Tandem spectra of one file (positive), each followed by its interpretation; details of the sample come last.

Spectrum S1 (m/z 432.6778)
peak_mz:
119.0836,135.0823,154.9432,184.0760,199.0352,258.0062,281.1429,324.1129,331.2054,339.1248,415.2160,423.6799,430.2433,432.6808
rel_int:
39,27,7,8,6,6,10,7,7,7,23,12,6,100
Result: Not annotated. Eluted at 7.6 min.

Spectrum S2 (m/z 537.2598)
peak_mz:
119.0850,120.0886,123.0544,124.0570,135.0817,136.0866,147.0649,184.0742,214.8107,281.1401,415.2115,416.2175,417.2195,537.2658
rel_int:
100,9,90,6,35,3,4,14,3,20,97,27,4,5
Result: No annotation. Eluted at 7.3 min.

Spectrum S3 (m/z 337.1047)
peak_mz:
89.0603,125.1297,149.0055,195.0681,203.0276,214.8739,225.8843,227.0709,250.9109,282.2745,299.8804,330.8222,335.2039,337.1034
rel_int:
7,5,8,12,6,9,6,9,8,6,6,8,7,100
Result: Unassigned. Eluted at 10.9 min.

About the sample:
Source: Mus musculus
Acquired on: Bruker impact HD (Q-TOF)
Preparation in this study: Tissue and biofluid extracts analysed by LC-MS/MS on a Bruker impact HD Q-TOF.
Treatment: poly(I:C) (maternal immune stimulation)
Time: embryonic day 17.5
Material: fetal liver
Data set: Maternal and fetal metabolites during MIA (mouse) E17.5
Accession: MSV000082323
